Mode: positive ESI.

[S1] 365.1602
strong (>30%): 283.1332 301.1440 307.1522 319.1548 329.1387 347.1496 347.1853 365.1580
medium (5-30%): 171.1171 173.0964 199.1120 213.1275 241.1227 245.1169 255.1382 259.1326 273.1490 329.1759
Ion formula C19H25O7+; adduct and structure open. Confidence 1.00. Retention time: 5.3 min.
Fragment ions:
- m/z 171.1171 C13H15+
- m/z 173.0964 C12H13O+
- m/z 199.1120 C14H15O+
- m/z 213.1275 C15H17O+
- m/z 241.1227 C16H17O2+
- m/z 245.1169 C15H17O3+
- m/z 255.1382 C17H19O2+
- m/z 259.1326 C16H19O3+
- m/z 273.1490 C17H21O3+ (loss of C2H4O4)
- m/z 283.1332 C18H19O3+ (loss of CH6O4)
- m/z 301.1440 C18H21O4+ (loss of CH2O2 + H2O)
- m/z 319.1548 C18H23O5+ (loss of CH2O2)
- m/z 329.1387 C19H21O5+ (loss of 2 H2O)
- m/z 347.1496 C19H23O6+ (loss of H2O)
- m/z 365.1580 C19H25O7+ precursor

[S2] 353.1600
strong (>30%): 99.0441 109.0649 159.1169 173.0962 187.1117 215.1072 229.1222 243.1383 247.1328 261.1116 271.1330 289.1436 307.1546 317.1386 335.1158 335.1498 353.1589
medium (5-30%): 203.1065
Ion C18H25O7+, likely [M+H]+ of C18H24O7; structure open. Confidence 0.91. Retention time: 5.3 min.
Fragment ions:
- m/z 99.0441 C5H7O2+
- m/z 109.0649 C7H9O+
- m/z 159.1169 C12H15+
- m/z 173.0962 C12H13O+
- m/z 187.1117 C13H15O+
- m/z 203.1065 C13H15O2+
- m/z 215.1072 C14H15O2+
- m/z 229.1222 C15H17O2+
- m/z 243.1383 C16H19O2+
- m/z 247.1328 C15H19O3+
- m/z 261.1116 C15H17O4+ (loss of C3H8O3)
- m/z 271.1330 C17H19O3+ (loss of CH6O4)
- m/z 289.1436 C17H21O4+ (loss of CH2O2 + H2O)
- m/z 307.1546 C17H23O5+ (loss of CH2O2)
- m/z 317.1386 C18H21O5+ (loss of 2 H2O)
- m/z 335.1498 C18H23O6+ (loss of H2O)
- m/z 353.1589 C18H25O7+ precursor

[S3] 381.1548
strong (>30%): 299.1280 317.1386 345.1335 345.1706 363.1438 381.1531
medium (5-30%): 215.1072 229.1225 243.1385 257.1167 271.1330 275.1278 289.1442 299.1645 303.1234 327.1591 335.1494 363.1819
Ion formula C19H25O8+; adduct and structure open. Confidence 1.00. Retention time: 5.3 min.
Fragment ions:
- m/z 215.1072 C14H15O2+
- m/z 229.1225 C15H17O2+
- m/z 243.1385 C16H19O2+
- m/z 257.1167 C16H17O3+
- m/z 271.1330 C17H19O3+
- m/z 275.1278 C16H19O4+
- m/z 289.1442 C17H21O4+ (loss of C2H4O4)
- m/z 299.1280 C18H19O4+ (loss of CH6O4)
- m/z 303.1234 C17H19O5+ (loss of C2H6O3)
- m/z 317.1386 C18H21O5+ (loss of CH2O2 + H2O)
- m/z 335.1494 C18H23O6+ (loss of CH2O2)
- m/z 345.1335 C19H21O6+ (loss of 2 H2O)
- m/z 363.1438 C19H23O7+ (loss of H2O)
- m/z 381.1531 C19H25O8+ precursor

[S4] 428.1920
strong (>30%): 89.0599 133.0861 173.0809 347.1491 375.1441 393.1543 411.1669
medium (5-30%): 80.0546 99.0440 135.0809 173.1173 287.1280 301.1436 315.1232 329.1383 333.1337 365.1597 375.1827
Ion C20H30NO9+, likely [M+NH4]+ of C20H26O9; structure open. Confidence 0.96. Retention time: 5.3 min.
Fragment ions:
- m/z 89.0599 C4H9O2+
- m/z 99.0440 C5H7O2+
- m/z 133.0861 C6H13O3+
- m/z 135.0809 C9H11O+
- m/z 173.0809 C8H13O4+
- m/z 173.1173 C9H17O3+
- m/z 287.1280 C17H19O4+
- m/z 301.1436 C18H21O4+
- m/z 315.1232 C18H19O5+
- m/z 329.1383 C19H21O5+ (loss of CH9NO4)
- m/z 333.1337 C18H21O6+ (loss of C2H9NO3)
- m/z 347.1491 C19H23O6+ (loss of CH7NO3)
- m/z 365.1597 C19H25O7+ (loss of CH5NO2)
- m/z 375.1441 C20H23O7+ (loss of 2 H2O + NH3)
- m/z 393.1543 C20H25O8+ (loss of H2O + NH3)

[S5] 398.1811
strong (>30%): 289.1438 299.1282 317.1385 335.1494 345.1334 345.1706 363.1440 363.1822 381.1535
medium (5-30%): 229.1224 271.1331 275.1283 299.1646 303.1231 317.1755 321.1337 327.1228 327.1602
Ion C19H28NO8+, likely [M+NH4]+ of C19H24O8; structure open. Confidence 0.98. Retention time: 5.4 min.
Fragment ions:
- m/z 229.1224 C15H17O2+
- m/z 271.1331 C17H19O3+
- m/z 275.1283 C16H19O4+
- m/z 289.1438 C17H21O4+
- m/z 299.1282 C18H19O4+ (loss of CH9NO4)
- m/z 303.1231 C17H19O5+ (loss of C2H9NO3)
- m/z 317.1385 C18H21O5+ (loss of CH7NO3)
- m/z 321.1337 C17H21O6+ (loss of C2H7NO2)
- m/z 327.1228 C19H19O5+ (loss of H9NO3)
- m/z 335.1494 C18H23O6+ (loss of CH5NO2)
- m/z 345.1334 C19H21O6+ (loss of 2 H2O + NH3)
- m/z 363.1440 C19H23O7+ (loss of H2O + NH3)

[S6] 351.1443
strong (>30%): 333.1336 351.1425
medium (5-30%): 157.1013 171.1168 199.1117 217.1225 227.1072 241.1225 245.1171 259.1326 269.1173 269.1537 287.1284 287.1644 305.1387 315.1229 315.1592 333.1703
Ion C18H23O7+, likely [M+H]+ of C18H22O7; structure open. Confidence 0.89. Retention time: 5.4 min.
Fragment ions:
- m/z 157.1013 C12H13+
- m/z 171.1168 C13H15+
- m/z 199.1117 C14H15O+
- m/z 217.1225 C14H17O2+
- m/z 227.1072 C15H15O2+
- m/z 241.1225 C16H17O2+
- m/z 245.1171 C15H17O3+
- m/z 259.1326 C16H19O3+ (loss of C2H4O4)
- m/z 269.1173 C17H17O3+ (loss of CH6O4)
- m/z 287.1284 C17H19O4+ (loss of CH2O2 + H2O)
- m/z 305.1387 C17H21O5+ (loss of CH2O2)
- m/z 315.1229 C18H19O5+ (loss of 2 H2O)
- m/z 333.1336 C18H21O6+ (loss of H2O)
- m/z 351.1425 C18H23O7+ precursor

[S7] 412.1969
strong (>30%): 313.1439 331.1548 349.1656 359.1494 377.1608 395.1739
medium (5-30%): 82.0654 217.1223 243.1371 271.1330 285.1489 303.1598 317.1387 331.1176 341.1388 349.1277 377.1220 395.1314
Ion formula C20H30NO8+; adduct and structure open. Confidence 1.00. Retention time: 5.4 min.
Fragment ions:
- m/z 217.1223 C14H17O2+
- m/z 243.1371 C16H19O2+
- m/z 271.1330 C17H19O3+
- m/z 285.1489 C18H21O3+
- m/z 303.1598 C18H23O4+
- m/z 313.1439 C19H21O4+ (loss of CH9NO4)
- m/z 317.1387 C18H21O5+ (loss of C2H9NO3)
- m/z 331.1176 C18H19O6+ (loss of C2H11NO2)
- m/z 331.1548 C19H23O5+ (loss of CH7NO3)
- m/z 341.1388 C20H21O5+ (loss of H9NO3)
- m/z 349.1277 C18H21O7+ (loss of C2H9NO)
- m/z 349.1656 C19H25O6+ (loss of CH5NO2)
- m/z 359.1494 C20H23O6+ (loss of 2 H2O + NH3)
- m/z 377.1608 C20H25O7+ (loss of H2O + NH3)

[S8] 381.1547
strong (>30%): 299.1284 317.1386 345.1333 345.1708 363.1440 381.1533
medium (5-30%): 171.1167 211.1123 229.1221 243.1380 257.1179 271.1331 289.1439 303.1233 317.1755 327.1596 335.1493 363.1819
Ion formula C19H25O8+; adduct and structure open. Confidence 1.00. Retention time: 5.5 min.
Fragment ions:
- m/z 171.1167 C13H15+
- m/z 211.1123 C15H15O+
- m/z 229.1221 C15H17O2+
- m/z 243.1380 C16H19O2+
- m/z 257.1179 C16H17O3+
- m/z 271.1331 C17H19O3+
- m/z 289.1439 C17H21O4+ (loss of C2H4O4)
- m/z 299.1284 C18H19O4+ (loss of CH6O4)
- m/z 303.1233 C17H19O5+ (loss of C2H6O3)
- m/z 317.1386 C18H21O5+ (loss of CH2O2 + H2O)
- m/z 335.1493 C18H23O6+ (loss of CH2O2)
- m/z 345.1333 C19H21O6+ (loss of 2 H2O)
- m/z 363.1440 C19H23O7+ (loss of H2O)
- m/z 381.1533 C19H25O8+ precursor

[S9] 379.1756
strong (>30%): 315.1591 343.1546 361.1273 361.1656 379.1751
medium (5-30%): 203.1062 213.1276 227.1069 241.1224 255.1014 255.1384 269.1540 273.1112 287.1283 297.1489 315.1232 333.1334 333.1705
Ion C20H27O7+, likely [M+H]+ of C20H26O7; structure open. Confidence 0.92. Retention time: 5.5 min.
Fragment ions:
- m/z 203.1062 C13H15O2+
- m/z 213.1276 C15H17O+
- m/z 227.1069 C15H15O2+
- m/z 241.1224 C16H17O2+
- m/z 255.1384 C17H19O2+
- m/z 269.1540 C18H21O2+
- m/z 287.1283 C17H19O4+ (loss of C3H8O3)
- m/z 297.1489 C19H21O3+ (loss of CH6O4)
- m/z 315.1232 C18H19O5+ (loss of C2H8O2)
- m/z 315.1591 C19H23O4+ (loss of CH2O2 + H2O)
- m/z 333.1334 C18H21O6+ (loss of C2H6O)
- m/z 333.1705 C19H25O5+ (loss of CH2O2)
- m/z 343.1546 C20H23O5+ (loss of 2 H2O)
- m/z 361.1656 C20H25O6+ (loss of H2O)
- m/z 379.1751 C20H27O7+ precursor

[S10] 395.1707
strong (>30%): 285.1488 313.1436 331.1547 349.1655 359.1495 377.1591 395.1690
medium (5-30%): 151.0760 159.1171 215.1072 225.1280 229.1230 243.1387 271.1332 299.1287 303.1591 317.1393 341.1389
Ion C20H27O8+, likely [M+H]+ of C20H26O8; structure open. Confidence 0.94. Retention time: 5.6 min.
Fragment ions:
- m/z 151.0760 C9H11O2+
- m/z 159.1171 C12H15+
- m/z 215.1072 C14H15O2+
- m/z 225.1280 C16H17O+
- m/z 229.1230 C15H17O2+
- m/z 243.1387 C16H19O2+
- m/z 271.1332 C17H19O3+
- m/z 285.1488 C18H21O3+
- m/z 299.1287 C18H19O4+ (loss of C2H8O4)
- m/z 303.1591 C18H23O4+ (loss of C2H4O4)
- m/z 313.1436 C19H21O4+ (loss of CH6O4)
- m/z 317.1393 C18H21O5+ (loss of C2H6O3)
- m/z 331.1547 C19H23O5+ (loss of CH2O2 + H2O)
- m/z 341.1389 C20H21O5+ (loss of 3 H2O)
- m/z 349.1655 C19H25O6+ (loss of CH2O2)
- m/z 359.1495 C20H23O6+ (loss of 2 H2O)
- m/z 377.1591 C20H25O7+ (loss of H2O)
- m/z 395.1690 C20H27O8+ precursor

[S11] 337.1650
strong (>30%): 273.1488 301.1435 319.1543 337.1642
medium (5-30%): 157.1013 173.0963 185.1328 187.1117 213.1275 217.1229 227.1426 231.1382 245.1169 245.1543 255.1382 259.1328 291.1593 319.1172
Ion formula C18H25O6+; adduct and structure open. Confidence 1.00. Retention time: 5.6 min.
Fragment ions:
- m/z 157.1013 C12H13+
- m/z 173.0963 C12H13O+
- m/z 185.1328 C14H17+
- m/z 187.1117 C13H15O+
- m/z 213.1275 C15H17O+
- m/z 217.1229 C14H17O2+
- m/z 227.1426 C16H19O+
- m/z 231.1382 C15H19O2+
- m/z 245.1169 C15H17O3+ (loss of C3H8O3)
- m/z 245.1543 C16H21O2+ (loss of C2H4O4)
- m/z 255.1382 C17H19O2+ (loss of CH6O4)
- m/z 259.1328 C16H19O3+ (loss of C2H6O3)
- m/z 273.1488 C17H21O3+ (loss of CH2O2 + H2O)
- m/z 291.1593 C17H23O4+ (loss of CH2O2)
- m/z 301.1435 C18H21O4+ (loss of 2 H2O)
- m/z 319.1543 C18H23O5+ (loss of H2O)
- m/z 337.1642 C18H25O6+ precursor

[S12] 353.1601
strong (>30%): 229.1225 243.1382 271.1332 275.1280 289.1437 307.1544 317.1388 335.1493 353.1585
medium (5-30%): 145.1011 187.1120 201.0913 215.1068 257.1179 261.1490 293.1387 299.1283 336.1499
Ion C18H25O7+, likely [M+H]+ of C18H24O7; structure open. Confidence 0.88. Retention time: 5.7 min.
Fragment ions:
- m/z 145.1011 C11H13+
- m/z 187.1120 C13H15O+
- m/z 201.0913 C13H13O2+
- m/z 215.1068 C14H15O2+
- m/z 229.1225 C15H17O2+
- m/z 243.1382 C16H19O2+
- m/z 257.1179 C16H17O3+ (loss of C2H8O4)
- m/z 261.1490 C16H21O3+ (loss of C2H4O4)
- m/z 271.1332 C17H19O3+ (loss of CH6O4)
- m/z 275.1280 C16H19O4+ (loss of C2H6O3)
- m/z 289.1437 C17H21O4+ (loss of CH2O2 + H2O)
- m/z 293.1387 C16H21O5+ (loss of C2H4O2)
- m/z 299.1283 C18H19O4+ (loss of 3 H2O)
- m/z 307.1544 C17H23O5+ (loss of CH2O2)
- m/z 317.1388 C18H21O5+ (loss of 2 H2O)
- m/z 335.1493 C18H23O6+ (loss of H2O)
- m/z 353.1585 C18H25O7+ precursor

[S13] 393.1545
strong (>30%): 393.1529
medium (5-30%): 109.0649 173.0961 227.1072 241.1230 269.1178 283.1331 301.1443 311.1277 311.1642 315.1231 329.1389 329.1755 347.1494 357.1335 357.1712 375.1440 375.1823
Ion C20H25O8+, likely [M+H]+ of C20H24O8; structure open. Confidence 0.83. Retention time: 5.7 min.
Fragment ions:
- m/z 109.0649 C7H9O+
- m/z 173.0961 C12H13O+
- m/z 227.1072 C15H15O2+
- m/z 241.1230 C16H17O2+
- m/z 269.1178 C17H17O3+
- m/z 283.1331 C18H19O3+
- m/z 301.1443 C18H21O4+ (loss of C2H4O4)
- m/z 311.1277 C19H19O4+ (loss of CH6O4)
- m/z 315.1231 C18H19O5+ (loss of C2H6O3)
- m/z 329.1389 C19H21O5+ (loss of CH2O2 + H2O)
- m/z 347.1494 C19H23O6+ (loss of CH2O2)
- m/z 357.1335 C20H21O6+ (loss of 2 H2O)
- m/z 375.1440 C20H23O7+ (loss of H2O)
- m/z 393.1529 C20H25O8+ precursor

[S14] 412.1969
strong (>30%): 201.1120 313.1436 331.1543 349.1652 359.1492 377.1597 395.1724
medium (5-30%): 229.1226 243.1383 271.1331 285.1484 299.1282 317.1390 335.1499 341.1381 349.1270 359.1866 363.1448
Ion C20H30NO8+, likely [M+NH4]+ of C20H26O8; structure open. Confidence 0.97. Retention time: 5.7 min.
Fragment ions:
- m/z 201.1120 C10H17O4+
- m/z 229.1226 C15H17O2+
- m/z 243.1383 C16H19O2+
- m/z 271.1331 C17H19O3+
- m/z 285.1484 C18H21O3+
- m/z 299.1282 C18H19O4+
- m/z 313.1436 C19H21O4+ (loss of CH9NO4)
- m/z 317.1390 C18H21O5+ (loss of C2H9NO3)
- m/z 331.1543 C19H23O5+ (loss of CH7NO3)
- m/z 335.1499 C18H23O6+ (loss of C2H7NO2)
- m/z 341.1381 C20H21O5+ (loss of H9NO3)
- m/z 349.1652 C19H25O6+ (loss of CH5NO2)
- m/z 359.1492 C20H23O6+ (loss of 2 H2O + NH3)
- m/z 363.1448 C19H23O7+ (loss of CH7NO)
- m/z 377.1597 C20H25O7+ (loss of H2O + NH3)

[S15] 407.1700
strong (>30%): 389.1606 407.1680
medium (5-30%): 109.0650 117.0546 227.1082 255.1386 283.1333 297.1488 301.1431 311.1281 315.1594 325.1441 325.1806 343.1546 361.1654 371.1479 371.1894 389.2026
Ion C21H27O8+, likely [M+H]+ of C21H26O8; structure open. Likely class: Prenol lipids. Confidence 0.82. Retention time: 5.7 min.
Fragment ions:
- m/z 109.0650 C7H9O+
- m/z 117.0546 C5H9O3+
- m/z 255.1386 C17H19O2+
- m/z 283.1333 C18H19O3+
- m/z 297.1488 C19H21O3+
- m/z 301.1431 C18H21O4+
- m/z 311.1281 C19H19O4+ (loss of C2H8O4)
- m/z 315.1594 C19H23O4+ (loss of C2H4O4)
- m/z 325.1441 C20H21O4+ (loss of CH6O4)
- m/z 343.1546 C20H23O5+ (loss of CH2O2 + H2O)
- m/z 361.1654 C20H25O6+ (loss of CH2O2)
- m/z 389.1606 C21H25O7+ (loss of H2O)
- m/z 407.1680 C21H27O8+ precursor

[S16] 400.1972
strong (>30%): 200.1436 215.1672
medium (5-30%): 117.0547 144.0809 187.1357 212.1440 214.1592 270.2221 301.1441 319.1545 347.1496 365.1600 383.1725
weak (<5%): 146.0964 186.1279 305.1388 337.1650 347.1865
Ion formula C19H30NO8+; adduct and structure open. Confidence 0.92. Retention time: 5.7 min.
Fragment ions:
- m/z 117.0547 C5H9O3+
- m/z 200.1436 C14H18N+
- m/z 212.1440 C15H18N+
- m/z 214.1592 C15H20N+
- m/z 215.1672 C15H21N+•
- m/z 301.1441 C18H21O4+ (loss of CH9NO4)
- m/z 319.1545 C18H23O5+ (loss of CH7NO3)
- m/z 337.1650 C18H25O6+ (loss of CH5NO2)
- m/z 347.1496 C19H23O6+ (loss of 2 H2O + NH3)
- m/z 365.1600 C19H25O7+ (loss of H2O + NH3)

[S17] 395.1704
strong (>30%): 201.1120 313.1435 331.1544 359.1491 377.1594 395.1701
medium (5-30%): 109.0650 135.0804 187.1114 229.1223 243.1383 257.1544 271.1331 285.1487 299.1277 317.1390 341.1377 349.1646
Ion formula C20H27O8+; adduct and structure open. Confidence 0.99. Retention time: 5.7 min.
Fragment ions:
- m/z 109.0650 C7H9O+
- m/z 135.0804 C9H11O+
- m/z 187.1114 C13H15O+
- m/z 201.1120 C10H17O4+
- m/z 229.1223 C15H17O2+
- m/z 243.1383 C16H19O2+
- m/z 257.1544 C17H21O2+
- m/z 271.1331 C17H19O3+
- m/z 285.1487 C18H21O3+
- m/z 299.1277 C18H19O4+ (loss of C2H8O4)
- m/z 313.1435 C19H21O4+ (loss of CH6O4)
- m/z 317.1390 C18H21O5+ (loss of C2H6O3)
- m/z 331.1544 C19H23O5+ (loss of CH2O2 + H2O)
- m/z 341.1377 C20H21O5+ (loss of 3 H2O)
- m/z 349.1646 C19H25O6+ (loss of CH2O2)
- m/z 359.1491 C20H23O6+ (loss of 2 H2O)
- m/z 377.1594 C20H25O7+ (loss of H2O)
- m/z 395.1701 C20H27O8+ precursor

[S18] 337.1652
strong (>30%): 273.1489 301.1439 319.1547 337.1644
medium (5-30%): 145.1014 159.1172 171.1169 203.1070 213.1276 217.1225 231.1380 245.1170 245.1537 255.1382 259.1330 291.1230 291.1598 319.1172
Ion formula C18H25O6+; adduct and structure open. Confidence 1.00. Retention time: 5.8 min.
Fragment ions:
- m/z 145.1014 C11H13+
- m/z 159.1172 C12H15+
- m/z 171.1169 C13H15+
- m/z 203.1070 C13H15O2+
- m/z 213.1276 C15H17O+
- m/z 217.1225 C14H17O2+
- m/z 231.1380 C15H19O2+
- m/z 245.1170 C15H17O3+ (loss of C3H8O3)
- m/z 245.1537 C16H21O2+ (loss of C2H4O4)
- m/z 255.1382 C17H19O2+ (loss of CH6O4)
- m/z 259.1330 C16H19O3+ (loss of C2H6O3)
- m/z 273.1489 C17H21O3+ (loss of CH2O2 + H2O)
- m/z 291.1230 C16H19O5+ (loss of C2H6O)
- m/z 291.1598 C17H23O4+ (loss of CH2O2)
- m/z 301.1439 C18H21O4+ (loss of 2 H2O)
- m/z 319.1547 C18H23O5+ (loss of H2O)
- m/z 337.1644 C18H25O6+ precursor

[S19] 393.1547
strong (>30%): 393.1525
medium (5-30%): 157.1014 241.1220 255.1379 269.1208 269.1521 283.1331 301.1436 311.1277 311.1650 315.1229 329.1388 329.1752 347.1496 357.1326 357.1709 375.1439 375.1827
Ion C20H25O8+, likely [M+H]+ of C20H24O8; structure open. Confidence 0.87. Retention time: 5.8 min.
Fragment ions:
- m/z 157.1014 C12H13+
- m/z 241.1220 C16H17O2+
- m/z 255.1379 C17H19O2+
- m/z 283.1331 C18H19O3+
- m/z 301.1436 C18H21O4+ (loss of C2H4O4)
- m/z 311.1277 C19H19O4+ (loss of CH6O4)
- m/z 315.1229 C18H19O5+ (loss of C2H6O3)
- m/z 329.1388 C19H21O5+ (loss of CH2O2 + H2O)
- m/z 347.1496 C19H23O6+ (loss of CH2O2)
- m/z 357.1326 C20H21O6+ (loss of 2 H2O)
- m/z 375.1439 C20H23O7+ (loss of H2O)
- m/z 393.1525 C20H25O8+ precursor

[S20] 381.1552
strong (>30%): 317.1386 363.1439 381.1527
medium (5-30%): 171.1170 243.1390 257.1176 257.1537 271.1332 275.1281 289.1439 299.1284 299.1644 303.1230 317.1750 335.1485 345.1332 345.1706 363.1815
Ion C19H25O8+, likely [M+H]+ of C19H24O8; structure open. Confidence 0.91. Retention time: 5.8 min.
Fragment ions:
- m/z 171.1170 C13H15+
- m/z 243.1390 C16H19O2+
- m/z 257.1176 C16H17O3+
- m/z 257.1537 C17H21O2+
- m/z 271.1332 C17H19O3+
- m/z 275.1281 C16H19O4+
- m/z 289.1439 C17H21O4+ (loss of C2H4O4)
- m/z 299.1284 C18H19O4+ (loss of CH6O4)
- m/z 303.1230 C17H19O5+ (loss of C2H6O3)
- m/z 317.1386 C18H21O5+ (loss of CH2O2 + H2O)
- m/z 335.1485 C18H23O6+ (loss of CH2O2)
- m/z 345.1332 C19H21O6+ (loss of 2 H2O)
- m/z 363.1439 C19H23O7+ (loss of H2O)
- m/z 381.1527 C19H25O8+ precursor

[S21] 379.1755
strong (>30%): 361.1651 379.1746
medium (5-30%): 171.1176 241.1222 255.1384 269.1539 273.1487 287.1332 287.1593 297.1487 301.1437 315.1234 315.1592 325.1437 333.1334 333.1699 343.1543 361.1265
Ion C20H27O7+, likely [M+H]+ of C20H26O7; structure open. Confidence 0.93. Retention time: 5.8 min.
Fragment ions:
- m/z 171.1176 C13H15+
- m/z 241.1222 C16H17O2+
- m/z 255.1384 C17H19O2+
- m/z 269.1539 C18H21O2+
- m/z 273.1487 C17H21O3+
- m/z 297.1487 C19H21O3+ (loss of CH6O4)
- m/z 301.1437 C18H21O4+ (loss of C2H6O3)
- m/z 315.1234 C18H19O5+ (loss of C2H8O2)
- m/z 315.1592 C19H23O4+ (loss of CH2O2 + H2O)
- m/z 325.1437 C20H21O4+ (loss of 3 H2O)
- m/z 333.1334 C18H21O6+ (loss of C2H6O)
- m/z 333.1699 C19H25O5+ (loss of CH2O2)
- m/z 343.1543 C20H23O5+ (loss of 2 H2O)
- m/z 361.1651 C20H25O6+ (loss of H2O)
- m/z 379.1746 C20H27O7+ precursor

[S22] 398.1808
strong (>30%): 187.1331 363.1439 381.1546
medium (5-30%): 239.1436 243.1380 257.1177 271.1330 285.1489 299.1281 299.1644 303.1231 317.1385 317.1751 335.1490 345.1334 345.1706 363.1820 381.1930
Ion C19H28NO8+, likely [M+NH4]+ of C19H24O8; structure open. Confidence 0.99. Retention time: 5.8 min.
Fragment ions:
- m/z 187.1331 C10H19O3+
- m/z 239.1436 C17H19O+
- m/z 243.1380 C16H19O2+
- m/z 257.1177 C16H17O3+
- m/z 271.1330 C17H19O3+
- m/z 285.1489 C18H21O3+
- m/z 299.1281 C18H19O4+ (loss of CH9NO4)
- m/z 303.1231 C17H19O5+ (loss of C2H9NO3)
- m/z 317.1385 C18H21O5+ (loss of CH7NO3)
- m/z 335.1490 C18H23O6+ (loss of CH5NO2)
- m/z 345.1334 C19H21O6+ (loss of 2 H2O + NH3)
- m/z 363.1439 C19H23O7+ (loss of H2O + NH3)
- m/z 381.1546 C19H25O8+ (loss of NH3)

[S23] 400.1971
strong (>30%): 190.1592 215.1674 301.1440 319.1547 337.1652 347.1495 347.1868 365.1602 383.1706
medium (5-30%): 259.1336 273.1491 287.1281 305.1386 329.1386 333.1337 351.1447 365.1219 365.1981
Ion formula C19H30NO8+; adduct and structure open. Confidence 1.00. Retention time: 5.8 min.
Fragment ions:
- m/z 190.1592 C13H20N+
- m/z 215.1674 C15H21N+•
- m/z 259.1336 C16H19O3+
- m/z 273.1491 C17H21O3+
- m/z 287.1281 C17H19O4+
- m/z 301.1440 C18H21O4+ (loss of CH9NO4)
- m/z 305.1386 C17H21O5+ (loss of C2H9NO3)
- m/z 319.1547 C18H23O5+ (loss of CH7NO3)
- m/z 329.1386 C19H21O5+ (loss of H9NO3)
- m/z 333.1337 C18H21O6+ (loss of CH9NO2)
- m/z 337.1652 C18H25O6+ (loss of CH5NO2)
- m/z 347.1495 C19H23O6+ (loss of 2 H2O + NH3)
- m/z 351.1447 C18H23O7+ (loss of CH7NO)
- m/z 365.1602 C19H25O7+ (loss of H2O + NH3)
- m/z 383.1706 C19H27O8+ (loss of NH3)

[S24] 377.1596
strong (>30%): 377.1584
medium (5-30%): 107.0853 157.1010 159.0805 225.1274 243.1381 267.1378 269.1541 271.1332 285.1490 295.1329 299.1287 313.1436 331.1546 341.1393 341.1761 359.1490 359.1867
Ion formula C20H25O7+; adduct and structure open. Confidence 1.00. Retention time: 5.8 min.
Fragment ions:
- m/z 107.0853 C8H11+
- m/z 157.1010 C12H13+
- m/z 159.0805 C11H11O+
- m/z 225.1274 C16H17O+
- m/z 243.1381 C16H19O2+
- m/z 267.1378 C18H19O2+
- m/z 269.1541 C18H21O2+
- m/z 271.1332 C17H19O3+
- m/z 285.1490 C18H21O3+ (loss of C2H4O4)
- m/z 295.1329 C19H19O3+ (loss of CH6O4)
- m/z 299.1287 C18H19O4+ (loss of C2H6O3)
- m/z 313.1436 C19H21O4+ (loss of CH2O2 + H2O)
- m/z 331.1546 C19H23O5+ (loss of CH2O2)
- m/z 341.1393 C20H21O5+ (loss of 2 H2O)
- m/z 359.1490 C20H23O6+ (loss of H2O)
- m/z 377.1584 C20H25O7+ precursor

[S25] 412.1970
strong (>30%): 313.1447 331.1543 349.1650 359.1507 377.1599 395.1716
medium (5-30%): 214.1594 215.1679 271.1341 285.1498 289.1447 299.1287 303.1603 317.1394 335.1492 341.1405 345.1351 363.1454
Ion C20H30NO8+, likely [M+NH4]+ of C20H26O8; structure open. Confidence 0.96. Retention time: 5.8 min.
Fragment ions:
- m/z 214.1594 C15H20N+
- m/z 215.1679 C15H21N+•
- m/z 299.1287 C18H19O4+
- m/z 317.1394 C18H21O5+ (loss of C2H9NO3)
- m/z 331.1543 C19H23O5+ (loss of CH7NO3)
- m/z 335.1492 C18H23O6+ (loss of C2H7NO2)
- m/z 349.1650 C19H25O6+ (loss of CH5NO2)
- m/z 377.1599 C20H25O7+ (loss of H2O + NH3)

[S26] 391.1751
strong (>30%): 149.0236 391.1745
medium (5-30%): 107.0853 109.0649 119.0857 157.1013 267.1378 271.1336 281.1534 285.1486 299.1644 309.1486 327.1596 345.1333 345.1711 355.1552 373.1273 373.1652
Ion C21H27O7+, likely [M+H]+ of C21H26O7; structure open. Confidence 0.74. Retention time: 5.8 min.
Fragment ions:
- m/z 107.0853 C8H11+
- m/z 109.0649 C7H9O+
- m/z 119.0857 C9H11+
- m/z 149.0236 C8H5O3+
- m/z 157.1013 C12H13+
- m/z 267.1378 C18H19O2+
- m/z 271.1336 C17H19O3+
- m/z 281.1534 C19H21O2+
- m/z 285.1486 C18H21O3+
- m/z 299.1644 C19H23O3+ (loss of C2H4O4)
- m/z 309.1486 C20H21O3+ (loss of CH6O4)
- m/z 327.1596 C20H23O4+ (loss of CH2O2 + H2O)
- m/z 345.1333 C19H21O6+ (loss of C2H6O)
- m/z 355.1552 C21H23O5+ (loss of 2 H2O)
- m/z 373.1652 C21H25O6+ (loss of H2O)
- m/z 391.1745 C21H27O7+ precursor
Ranked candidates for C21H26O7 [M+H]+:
- 24% Salvinorin B, COC(=O)C1CC(O)C(=O)C2C1(C)CCC1C(=O)OC(c3ccoc3)CC12C
- 10% C=C1CC23CC1(O)CCC2C12C=COC(O1)C(C)(C(=O)OC)C2C3C(=O)OC
- 6% CCOC(=O)C1CC(O)CC2C1C1CC3(OC(c4ccoc4)CC23C)C(=O)O1
- 60% something else

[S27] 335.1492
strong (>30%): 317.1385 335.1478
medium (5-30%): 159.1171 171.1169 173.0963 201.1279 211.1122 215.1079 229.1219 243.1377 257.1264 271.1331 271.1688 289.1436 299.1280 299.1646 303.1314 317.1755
Ion formula C18H23O6+; adduct and structure open. Confidence 1.00. Retention time: 5.9 min.
Fragment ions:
- m/z 159.1171 C12H15+
- m/z 171.1169 C13H15+
- m/z 173.0963 C12H13O+
- m/z 201.1279 C14H17O+
- m/z 211.1122 C15H15O+
- m/z 229.1219 C15H17O2+
- m/z 243.1377 C16H19O2+ (loss of C2H4O4)
- m/z 271.1331 C17H19O3+ (loss of CH2O2 + H2O)
- m/z 289.1436 C17H21O4+ (loss of CH2O2)
- m/z 299.1280 C18H19O4+ (loss of 2 H2O)
- m/z 317.1385 C18H21O5+ (loss of H2O)
- m/z 335.1478 C18H23O6+ precursor

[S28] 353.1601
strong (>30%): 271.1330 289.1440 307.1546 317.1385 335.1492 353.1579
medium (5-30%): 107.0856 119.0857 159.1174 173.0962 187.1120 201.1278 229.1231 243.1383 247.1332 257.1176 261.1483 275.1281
Ion C18H25O7+, likely [M+H]+ of C18H24O7; structure open. Confidence 0.87. Retention time: 5.9 min.
Fragment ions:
- m/z 107.0856 C8H11+
- m/z 119.0857 C9H11+
- m/z 159.1174 C12H15+
- m/z 173.0962 C12H13O+
- m/z 187.1120 C13H15O+
- m/z 201.1278 C14H17O+
- m/z 229.1231 C15H17O2+
- m/z 243.1383 C16H19O2+
- m/z 247.1332 C15H19O3+
- m/z 257.1176 C16H17O3+ (loss of C2H8O4)
- m/z 261.1483 C16H21O3+ (loss of C2H4O4)
- m/z 271.1330 C17H19O3+ (loss of CH6O4)
- m/z 275.1281 C16H19O4+ (loss of C2H6O3)
- m/z 289.1440 C17H21O4+ (loss of CH2O2 + H2O)
- m/z 307.1546 C17H23O5+ (loss of CH2O2)
- m/z 317.1385 C18H21O5+ (loss of 2 H2O)
- m/z 335.1492 C18H23O6+ (loss of H2O)
- m/z 353.1579 C18H25O7+ precursor

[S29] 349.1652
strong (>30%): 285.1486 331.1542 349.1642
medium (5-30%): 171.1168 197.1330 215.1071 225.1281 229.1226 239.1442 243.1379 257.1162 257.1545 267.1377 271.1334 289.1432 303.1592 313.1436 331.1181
Ion formula C19H25O6+; adduct and structure open. Confidence 1.00. Retention time: 5.9 min.
Fragment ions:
- m/z 171.1168 C13H15+
- m/z 197.1330 C15H17+
- m/z 215.1071 C14H15O2+
- m/z 225.1281 C16H17O+
- m/z 229.1226 C15H17O2+
- m/z 239.1442 C17H19O+
- m/z 243.1379 C16H19O2+
- m/z 257.1545 C17H21O2+ (loss of C2H4O4)
- m/z 267.1377 C18H19O2+ (loss of CH6O4)
- m/z 271.1334 C17H19O3+ (loss of C2H6O3)
- m/z 285.1486 C18H21O3+ (loss of CH2O2 + H2O)
- m/z 289.1432 C17H21O4+ (loss of C2H4O2)
- m/z 303.1592 C18H23O4+ (loss of CH2O2)
- m/z 313.1436 C19H21O4+ (loss of 2 H2O)
- m/z 331.1542 C19H23O5+ (loss of H2O)
- m/z 349.1642 C19H25O6+ precursor

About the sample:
Source given for the study: environmental samples
Mass spectrometer: Q Exactive
Setting: dark incubation experiment
Time: initial
Material: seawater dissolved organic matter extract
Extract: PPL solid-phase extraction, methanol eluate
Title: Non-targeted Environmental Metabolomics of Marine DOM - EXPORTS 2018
